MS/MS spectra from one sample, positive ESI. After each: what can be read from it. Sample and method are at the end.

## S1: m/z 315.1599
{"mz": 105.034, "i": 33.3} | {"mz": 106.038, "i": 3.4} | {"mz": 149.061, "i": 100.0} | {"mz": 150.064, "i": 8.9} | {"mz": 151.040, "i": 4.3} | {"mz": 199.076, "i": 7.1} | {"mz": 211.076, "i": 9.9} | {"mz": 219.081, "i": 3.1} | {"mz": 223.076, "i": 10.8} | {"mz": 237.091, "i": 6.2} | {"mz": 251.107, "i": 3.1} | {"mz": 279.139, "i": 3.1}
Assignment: C19H23O4+; most likely C19H22O4 as [M+H]+. No structure assigned. Estimated probability 0.95. Retention 227 s.

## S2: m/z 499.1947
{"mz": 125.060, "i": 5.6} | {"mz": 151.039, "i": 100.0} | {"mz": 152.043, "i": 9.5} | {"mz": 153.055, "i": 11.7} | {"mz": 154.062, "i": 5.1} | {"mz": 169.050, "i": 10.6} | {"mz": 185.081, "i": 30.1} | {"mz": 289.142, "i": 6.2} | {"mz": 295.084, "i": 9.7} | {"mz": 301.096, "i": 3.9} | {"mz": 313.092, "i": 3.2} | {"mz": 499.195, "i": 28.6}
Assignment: C25H32NaO9+; most likely C25H32O9 as [M+Na]+. No structure assigned. This ion alone may not settle the call. Estimated probability 0.93. Retention 227 s.

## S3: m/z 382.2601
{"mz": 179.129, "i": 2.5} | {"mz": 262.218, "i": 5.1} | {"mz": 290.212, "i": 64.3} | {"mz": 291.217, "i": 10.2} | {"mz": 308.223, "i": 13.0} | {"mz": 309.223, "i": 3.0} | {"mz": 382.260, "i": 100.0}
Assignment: Fragment formulas: 308.223 C18H30NO3+, 290.212 C18H28NO2+, 262.218 C17H28NO+. C21H36NO5+; most likely C21H35NO5 as [M+H]+. No structure assigned. Estimated probability 0.86. Retention 244 s.

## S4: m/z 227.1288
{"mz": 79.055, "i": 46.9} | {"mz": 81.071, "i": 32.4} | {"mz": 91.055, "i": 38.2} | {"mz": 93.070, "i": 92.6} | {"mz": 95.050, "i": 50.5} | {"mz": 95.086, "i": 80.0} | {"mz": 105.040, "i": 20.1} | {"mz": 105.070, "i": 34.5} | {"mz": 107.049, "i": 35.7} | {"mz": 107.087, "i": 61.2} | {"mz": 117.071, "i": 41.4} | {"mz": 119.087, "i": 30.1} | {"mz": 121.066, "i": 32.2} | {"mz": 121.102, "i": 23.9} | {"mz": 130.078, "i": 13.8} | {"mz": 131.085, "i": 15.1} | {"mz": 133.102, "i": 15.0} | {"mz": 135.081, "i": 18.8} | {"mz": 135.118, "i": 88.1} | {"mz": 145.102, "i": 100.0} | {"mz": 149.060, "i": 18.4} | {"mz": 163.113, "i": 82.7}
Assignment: Fragments: 163.113 C11H15O+, 145.102 C11H13+, 135.118 C10H15+, 107.087 C8H11+, 95.086 C7H11+, 93.070 C7H9+. Level 3: related to the [M+H]+ ion of Dihydroactinidiolide, CC1(C)CCCC2(C)OC(=O)C=C12, with +CH2O2 (+46.0055 Da). That gives C12H18O4 ([M+H]+). The link is tentative. Retention 249 s.

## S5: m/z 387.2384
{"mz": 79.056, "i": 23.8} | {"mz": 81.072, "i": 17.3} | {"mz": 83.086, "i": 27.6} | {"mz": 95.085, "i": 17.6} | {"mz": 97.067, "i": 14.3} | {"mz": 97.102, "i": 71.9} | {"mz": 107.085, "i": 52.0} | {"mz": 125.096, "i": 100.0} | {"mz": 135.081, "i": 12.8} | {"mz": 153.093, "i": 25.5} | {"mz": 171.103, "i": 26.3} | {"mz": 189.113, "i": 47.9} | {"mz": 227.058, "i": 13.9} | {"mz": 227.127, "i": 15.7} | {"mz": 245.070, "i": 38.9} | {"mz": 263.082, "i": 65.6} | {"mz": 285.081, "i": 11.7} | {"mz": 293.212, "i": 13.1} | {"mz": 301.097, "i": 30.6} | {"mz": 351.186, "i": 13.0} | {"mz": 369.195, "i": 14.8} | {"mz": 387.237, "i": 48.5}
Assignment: Assigned ions: 125.096 C8H13O+, 97.102 C7H13+. The ion is C20H35O7+. Estimated probability 0.97. Retention 282 s.

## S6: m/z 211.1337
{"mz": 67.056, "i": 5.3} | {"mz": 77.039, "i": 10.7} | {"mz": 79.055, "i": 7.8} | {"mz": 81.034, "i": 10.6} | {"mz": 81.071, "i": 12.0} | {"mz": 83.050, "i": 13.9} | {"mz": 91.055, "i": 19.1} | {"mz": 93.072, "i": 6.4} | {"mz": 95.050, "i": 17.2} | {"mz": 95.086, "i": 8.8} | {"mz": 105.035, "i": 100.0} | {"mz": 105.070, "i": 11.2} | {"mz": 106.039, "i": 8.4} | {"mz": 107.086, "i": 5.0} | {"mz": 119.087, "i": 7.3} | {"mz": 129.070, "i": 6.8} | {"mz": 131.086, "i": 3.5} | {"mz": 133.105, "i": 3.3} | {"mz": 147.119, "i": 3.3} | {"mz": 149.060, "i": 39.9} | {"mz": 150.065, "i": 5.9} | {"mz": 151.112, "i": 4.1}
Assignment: Main product ions: 149.060 C9H9O2+, 105.035 C7H5O+. The ion is C12H19O3+. Estimated probability 1.00. Retention 299 s.

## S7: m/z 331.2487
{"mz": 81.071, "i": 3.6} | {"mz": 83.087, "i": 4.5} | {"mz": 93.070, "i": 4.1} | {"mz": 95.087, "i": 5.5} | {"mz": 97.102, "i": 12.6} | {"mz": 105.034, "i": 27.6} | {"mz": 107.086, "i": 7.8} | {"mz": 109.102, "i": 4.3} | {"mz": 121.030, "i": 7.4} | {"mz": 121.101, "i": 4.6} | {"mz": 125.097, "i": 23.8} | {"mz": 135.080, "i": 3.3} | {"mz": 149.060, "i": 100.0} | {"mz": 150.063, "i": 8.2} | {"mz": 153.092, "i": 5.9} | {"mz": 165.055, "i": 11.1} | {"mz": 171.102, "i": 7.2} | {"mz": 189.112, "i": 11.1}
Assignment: C18H35O5+; most likely C18H34O5 as [M+H]+. No structure assigned. Estimated probability 0.93. Retention 316 s.

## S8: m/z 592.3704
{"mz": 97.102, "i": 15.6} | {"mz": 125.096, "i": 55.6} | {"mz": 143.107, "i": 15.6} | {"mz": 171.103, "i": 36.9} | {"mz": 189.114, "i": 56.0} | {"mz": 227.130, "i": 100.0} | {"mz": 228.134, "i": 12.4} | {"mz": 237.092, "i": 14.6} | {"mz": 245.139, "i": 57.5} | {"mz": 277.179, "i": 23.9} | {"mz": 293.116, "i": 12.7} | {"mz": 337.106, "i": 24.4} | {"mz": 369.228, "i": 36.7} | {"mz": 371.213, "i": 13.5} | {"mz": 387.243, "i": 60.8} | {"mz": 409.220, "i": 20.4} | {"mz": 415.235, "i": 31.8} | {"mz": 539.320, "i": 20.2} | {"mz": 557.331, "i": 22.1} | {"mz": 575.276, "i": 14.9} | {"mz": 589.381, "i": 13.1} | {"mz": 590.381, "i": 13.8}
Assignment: Peaks explained: 245.139 C12H21O5+, 227.130 C12H19O4+, 189.114 C9H17O4+. C29H54NO11+; most likely C29H50O11 as [M+NH4]+. No structure assigned. Estimated probability 0.92. Retention 344 s.

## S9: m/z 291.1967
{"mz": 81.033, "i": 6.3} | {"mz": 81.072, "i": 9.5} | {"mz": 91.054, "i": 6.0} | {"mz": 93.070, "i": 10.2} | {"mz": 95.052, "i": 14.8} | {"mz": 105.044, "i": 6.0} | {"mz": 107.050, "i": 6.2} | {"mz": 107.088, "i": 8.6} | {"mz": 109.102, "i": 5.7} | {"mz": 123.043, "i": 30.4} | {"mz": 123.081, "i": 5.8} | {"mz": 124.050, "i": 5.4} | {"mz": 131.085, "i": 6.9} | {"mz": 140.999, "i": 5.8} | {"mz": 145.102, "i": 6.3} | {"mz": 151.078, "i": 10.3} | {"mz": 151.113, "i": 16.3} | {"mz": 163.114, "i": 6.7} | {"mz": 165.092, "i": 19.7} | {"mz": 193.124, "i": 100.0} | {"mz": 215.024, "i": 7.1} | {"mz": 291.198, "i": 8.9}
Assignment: The ion is C18H27O3+. Estimated probability 0.99. Retention 385 s.

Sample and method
Organism or sample type: Homo sapiens
Instrument: maXis
Preparation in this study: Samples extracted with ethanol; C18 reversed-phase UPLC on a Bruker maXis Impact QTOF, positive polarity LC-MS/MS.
Method: C18 RP-UPLC maXis Impact positive mode
Material: oral cavity swab
Clinical group: healthy late preterm infant
Accession: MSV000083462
